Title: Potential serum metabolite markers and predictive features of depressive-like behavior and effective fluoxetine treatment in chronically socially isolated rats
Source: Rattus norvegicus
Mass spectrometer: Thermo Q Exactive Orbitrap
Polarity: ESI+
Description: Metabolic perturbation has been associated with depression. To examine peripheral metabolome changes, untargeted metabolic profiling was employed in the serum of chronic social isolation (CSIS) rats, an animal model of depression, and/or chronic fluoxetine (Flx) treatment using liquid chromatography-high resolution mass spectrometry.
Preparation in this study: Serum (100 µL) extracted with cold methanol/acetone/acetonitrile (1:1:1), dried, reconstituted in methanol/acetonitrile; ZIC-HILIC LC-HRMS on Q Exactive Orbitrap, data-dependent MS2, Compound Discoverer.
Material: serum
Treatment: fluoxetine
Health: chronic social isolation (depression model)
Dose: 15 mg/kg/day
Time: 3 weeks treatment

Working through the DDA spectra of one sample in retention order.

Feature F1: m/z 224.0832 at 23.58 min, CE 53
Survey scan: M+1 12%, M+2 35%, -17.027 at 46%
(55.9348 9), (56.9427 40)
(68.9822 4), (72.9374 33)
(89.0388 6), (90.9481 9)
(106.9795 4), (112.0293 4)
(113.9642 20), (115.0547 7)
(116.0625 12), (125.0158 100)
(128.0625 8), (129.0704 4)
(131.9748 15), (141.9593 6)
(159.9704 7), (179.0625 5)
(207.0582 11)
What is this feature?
Ion formula C12H15ClNO+; adduct and structure open.

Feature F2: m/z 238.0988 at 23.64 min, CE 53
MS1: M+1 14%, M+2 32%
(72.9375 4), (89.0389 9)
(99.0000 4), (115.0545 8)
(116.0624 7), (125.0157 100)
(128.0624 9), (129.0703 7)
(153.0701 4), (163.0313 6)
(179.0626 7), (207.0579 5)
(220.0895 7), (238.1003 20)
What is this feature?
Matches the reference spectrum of Ketamine. Formula C13H16ClNO, ion [M+H]+, structure c1ccc(Cl)c(C2(NC)CCCCC2=O)c1. Compound class: Benzene and substituted derivatives.

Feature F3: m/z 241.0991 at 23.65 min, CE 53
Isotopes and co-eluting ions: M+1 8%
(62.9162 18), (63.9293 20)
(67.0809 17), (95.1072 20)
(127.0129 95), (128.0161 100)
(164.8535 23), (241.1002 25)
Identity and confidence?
No confident match or formula.

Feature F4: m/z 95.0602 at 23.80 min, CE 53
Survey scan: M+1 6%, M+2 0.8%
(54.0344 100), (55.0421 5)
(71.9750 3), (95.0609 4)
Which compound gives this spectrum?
Ion formula C5H7N2+; adduct and structure open.

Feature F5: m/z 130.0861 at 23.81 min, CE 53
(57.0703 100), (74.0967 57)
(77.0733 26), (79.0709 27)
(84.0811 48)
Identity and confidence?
Ion formula C6H12NO2+; adduct and structure open.
Candidates for C6H11NO2 [M+H]+, with the chance of each: Pipecolic acid, O=C(O)C1CCCCN1, p=11% | 4-Methyl-2-pyroolidine carboxylic acid, CC1CNC(C(=O)O)C1, p=4% | other, p=85%

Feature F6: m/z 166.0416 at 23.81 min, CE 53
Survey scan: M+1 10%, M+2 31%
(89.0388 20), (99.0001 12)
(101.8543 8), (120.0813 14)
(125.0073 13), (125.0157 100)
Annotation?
Ion formula C9H9ClN+; adduct and structure open.

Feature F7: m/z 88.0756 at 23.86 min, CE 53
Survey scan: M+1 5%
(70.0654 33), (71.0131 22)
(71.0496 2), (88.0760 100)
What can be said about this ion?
Likely formula C4H9NO ([M+H]+, ion C4H10NO+).
Candidates for C4H9NO [M+H]+, with the chance of each: 2-(1-Aziridinyl)ethanol, OCCN1CC1, p=17% | pyrrolidin-3-ol, OC1CCNC1, p=6% | 3-aminobutan-2-one, CC(=O)C(C)N, p=5% | other, p=72%

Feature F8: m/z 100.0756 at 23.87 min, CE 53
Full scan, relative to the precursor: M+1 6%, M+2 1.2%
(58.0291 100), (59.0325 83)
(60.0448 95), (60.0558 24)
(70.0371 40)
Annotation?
Ion formula C5H10NO+; adduct and structure open.

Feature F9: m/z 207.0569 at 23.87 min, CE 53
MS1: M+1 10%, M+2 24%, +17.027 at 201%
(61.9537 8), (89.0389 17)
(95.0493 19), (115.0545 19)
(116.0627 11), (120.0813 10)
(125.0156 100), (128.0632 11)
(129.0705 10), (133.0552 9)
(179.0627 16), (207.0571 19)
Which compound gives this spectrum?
Precursor ion composition C12H12ClO+; no structure assigned.

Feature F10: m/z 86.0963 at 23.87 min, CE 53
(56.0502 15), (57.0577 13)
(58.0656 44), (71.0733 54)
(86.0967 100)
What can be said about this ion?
Ion formula C5H12N+; adduct and structure open.

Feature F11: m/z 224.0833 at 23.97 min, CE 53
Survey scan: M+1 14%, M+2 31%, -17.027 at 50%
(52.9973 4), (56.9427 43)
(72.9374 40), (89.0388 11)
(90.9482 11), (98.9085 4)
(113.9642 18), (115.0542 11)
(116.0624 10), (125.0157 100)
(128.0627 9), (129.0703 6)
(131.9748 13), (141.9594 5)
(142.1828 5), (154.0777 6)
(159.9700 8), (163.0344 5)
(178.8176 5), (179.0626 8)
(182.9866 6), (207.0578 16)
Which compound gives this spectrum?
Ion formula C12H15ClNO+; adduct and structure open.

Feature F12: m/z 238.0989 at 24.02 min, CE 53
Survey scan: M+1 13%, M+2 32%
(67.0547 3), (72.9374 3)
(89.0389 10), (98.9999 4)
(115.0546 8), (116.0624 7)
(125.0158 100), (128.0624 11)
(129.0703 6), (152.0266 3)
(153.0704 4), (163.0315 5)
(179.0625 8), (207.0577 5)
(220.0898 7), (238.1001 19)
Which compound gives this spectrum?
Level 2: Ketamine | C13H16ClNO | [M+H]+ | CNC1(c2ccccc2Cl)CCCCC1=O

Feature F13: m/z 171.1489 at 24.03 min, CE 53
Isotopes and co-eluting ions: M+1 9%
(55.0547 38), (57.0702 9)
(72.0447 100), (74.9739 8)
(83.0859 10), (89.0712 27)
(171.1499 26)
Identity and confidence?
Likely formula C9H18N2O ([M+H]+, ion C9H19N2O+).
Candidates for C9H18N2O [M+H]+, with the chance of each: 3-Cyclohexyl-1,1-dimethylurea, CN(C)C(=O)NC1CCCCC1, p=43% | other, p=57%

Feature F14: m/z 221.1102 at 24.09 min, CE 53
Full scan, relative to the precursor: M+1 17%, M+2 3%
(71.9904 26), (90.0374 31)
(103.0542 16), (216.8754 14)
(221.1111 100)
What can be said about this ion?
[M+H]+ of C12H16N2S: Xylazine, Cc1cccc(C)c1NC1=NCCCS1. Likely class: Benzene and substituted derivatives.
Candidates for C12H16N2S [M+H]+, with the chance of each: Xylazine, Cc1cccc(C)c1NC1=NCCCS1, p=96% | other, p=4%

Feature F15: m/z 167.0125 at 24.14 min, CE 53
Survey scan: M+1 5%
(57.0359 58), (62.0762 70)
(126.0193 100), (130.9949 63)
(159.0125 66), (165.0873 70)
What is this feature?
No confident match or formula.

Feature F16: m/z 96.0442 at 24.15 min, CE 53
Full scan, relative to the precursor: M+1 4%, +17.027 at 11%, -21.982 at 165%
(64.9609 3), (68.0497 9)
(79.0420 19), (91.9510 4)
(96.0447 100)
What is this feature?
Ion formula C5H6NO+; adduct and structure open. Possibly formed in the source.

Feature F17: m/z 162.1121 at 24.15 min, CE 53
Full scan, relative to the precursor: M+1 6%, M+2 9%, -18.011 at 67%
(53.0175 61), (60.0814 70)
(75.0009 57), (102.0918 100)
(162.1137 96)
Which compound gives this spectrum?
Ion formula C7H16NO3+; adduct and structure open.

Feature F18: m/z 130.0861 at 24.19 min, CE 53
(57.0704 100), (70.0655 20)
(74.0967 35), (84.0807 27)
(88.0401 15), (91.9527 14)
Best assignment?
Likely formula C6H11NO2 ([M+H]+, ion C6H12NO2+).
Candidates for C6H11NO2 [M+H]+, with the chance of each: 2-iminohexanoic acid, CCCCC(=N)C(=O)O, p=4% | 2-imino-3-methylpentanoic acid, CCC(C)C(=N)C(=O)O, p=4% | Pipecolic acid, O=C(O)C1CCCCN1, p=3% | other, p=89%

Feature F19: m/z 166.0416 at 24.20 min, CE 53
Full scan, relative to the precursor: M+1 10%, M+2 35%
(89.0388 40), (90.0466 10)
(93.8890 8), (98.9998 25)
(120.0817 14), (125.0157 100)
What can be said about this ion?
Ion formula C9H9ClN+; adduct and structure open. Likely class: Benzene and substituted derivatives.

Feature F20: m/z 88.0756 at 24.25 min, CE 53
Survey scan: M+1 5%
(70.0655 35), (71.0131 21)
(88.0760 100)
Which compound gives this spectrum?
Likely formula C4H9NO ([M+H]+, ion C4H10NO+).
Candidates for C4H9NO [M+H]+, with the chance of each: 2-(1-Aziridinyl)ethanol, OCCN1CC1, p=17% | pyrrolidin-3-ol, OC1CCNC1, p=6% | Morpholine, C1COCCN1, p=6% | 3-aminobutan-2-one, CC(=O)C(C)N, p=4% | other, p=67%
